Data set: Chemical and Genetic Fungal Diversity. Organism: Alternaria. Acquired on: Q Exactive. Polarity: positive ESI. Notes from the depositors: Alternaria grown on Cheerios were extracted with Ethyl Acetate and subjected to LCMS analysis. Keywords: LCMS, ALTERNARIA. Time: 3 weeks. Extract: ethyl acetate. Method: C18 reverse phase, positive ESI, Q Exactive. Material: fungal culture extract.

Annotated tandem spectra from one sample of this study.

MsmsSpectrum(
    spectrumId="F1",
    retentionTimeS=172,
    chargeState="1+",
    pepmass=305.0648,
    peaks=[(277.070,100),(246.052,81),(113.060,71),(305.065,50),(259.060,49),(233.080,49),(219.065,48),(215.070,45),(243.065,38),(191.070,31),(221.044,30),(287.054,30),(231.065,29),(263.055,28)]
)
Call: Composition C15H13O7+; not identified further.
Fragment ions: 305.065 C15H13O7+ precursor | 287.054 C15H11O6+ (H2O lost) | 277.070 C14H13O6+ (CO lost) | 263.055 C13H11O6+ (C2H2O lost) | 259.060 C14H11O5+ (CH2O2 lost) | 246.052 C13H10O5+• | 243.065 C14H11O4+ (CH2O3 lost) | 233.080 C13H13O4+ (C2O3 lost) | 231.065 C13H11O4+ (C2H2O3 lost) | 221.044 C11H9O5+ (C4H4O2 lost) | 219.065 C12H11O4+ (C3H2O3 lost) | 215.070 C13H11O3+ (C2H2O4 lost) | 191.070 C11H11O3+

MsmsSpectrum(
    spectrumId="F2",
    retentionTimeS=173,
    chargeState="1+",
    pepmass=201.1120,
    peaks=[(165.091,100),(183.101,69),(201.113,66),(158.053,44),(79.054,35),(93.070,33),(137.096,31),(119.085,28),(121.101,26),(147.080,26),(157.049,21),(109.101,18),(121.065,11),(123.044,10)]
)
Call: C10H17O4+; most likely C10H16O4 as [M+H]+. No structure assigned.
Fragment ions: 201.113 C10H17O4+ precursor | 183.101 C10H15O3+ (H2O lost) | 165.091 C10H13O2+ (2 H2O lost) | 157.049 C7H9O4+ (C3H8 lost) | 147.080 C10H11O+ (3 H2O lost) | 137.096 C9H13O+ (CH2O2 + H2O lost) | 123.044 C7H7O2+ (C3H10O2 lost) | 121.101 C9H13+ (CH4O4 lost) | 121.065 C8H9O+ (C2H8O3 lost) | 119.085 C9H11+ (CH6O4 lost) | 109.101 C8H13+ (C2H4O4 lost) | 93.070 C7H9+ | 79.054 C6H7+

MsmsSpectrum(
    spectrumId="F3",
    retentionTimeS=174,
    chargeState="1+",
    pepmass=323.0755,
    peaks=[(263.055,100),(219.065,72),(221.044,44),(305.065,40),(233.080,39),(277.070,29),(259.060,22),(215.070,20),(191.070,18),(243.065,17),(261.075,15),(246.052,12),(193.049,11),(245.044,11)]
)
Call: Composition C15H15O8+; not identified further.
Fragment ions: 305.065 C15H13O7+ (H2O lost) | 277.070 C14H13O6+ (CH2O2 lost) | 263.055 C13H11O6+ (C2H4O2 lost) | 261.075 C14H13O5+ (CH2O3 lost) | 259.060 C14H11O5+ (CH2O2 + H2O lost) | 246.052 C13H10O5+• | 245.044 C13H9O5+ (C2H6O3 lost) | 243.065 C14H11O4+ (CH4O4 lost) | 233.080 C13H13O4+ (C2H2O4 lost) | 221.044 C11H9O5+ | 219.065 C12H11O4+ | 215.070 C13H11O3+ | 193.049 C10H9O4+ | 191.070 C11H11O3+

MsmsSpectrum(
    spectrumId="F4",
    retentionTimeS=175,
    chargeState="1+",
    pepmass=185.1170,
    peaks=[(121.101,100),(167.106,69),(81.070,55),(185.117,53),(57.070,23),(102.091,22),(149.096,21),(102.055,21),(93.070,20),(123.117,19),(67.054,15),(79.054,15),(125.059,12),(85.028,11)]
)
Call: C10H17O3+; most likely C10H16O3 as [M+H]+. No structure assigned.
Fragment ions: 185.117 C10H17O3+ precursor | 167.106 C10H15O2+ (H2O lost) | 149.096 C10H13O+ (2 H2O lost) | 125.059 C7H9O2+ (C3H8O lost) | 123.117 C9H15+ (CH2O3 lost) | 121.101 C9H13+ (CH2O2 + H2O lost) | 93.070 C7H9+ (C3H8O3 lost) | 85.028 C4H5O2+ | 81.070 C6H9+ | 79.054 C6H7+ | 67.054 C5H7+ | 57.070 C4H9+

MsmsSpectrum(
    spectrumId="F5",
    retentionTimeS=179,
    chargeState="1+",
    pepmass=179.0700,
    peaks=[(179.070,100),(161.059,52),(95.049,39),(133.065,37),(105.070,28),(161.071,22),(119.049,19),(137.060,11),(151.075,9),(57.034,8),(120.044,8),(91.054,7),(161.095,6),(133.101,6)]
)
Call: C10H11O3+; most likely C10H10O3 as [M+H]+. No structure assigned.
Fragment ions: 179.070 C10H11O3+ precursor | 161.059 C10H9O2+ (H2O lost) | 151.075 C9H11O2+ (CO lost) | 137.060 C8H9O2+ (C2H2O lost) | 133.065 C9H9O+ (CH2O2 lost) | 119.049 C8H7O+ (C2H4O2 lost) | 105.070 C8H9+ (C2H2O3 lost) | 95.049 C6H7O+ (C4H4O2 lost) | 91.054 C7H7+ (C3H4O3 lost) | 57.034 C3H5O+
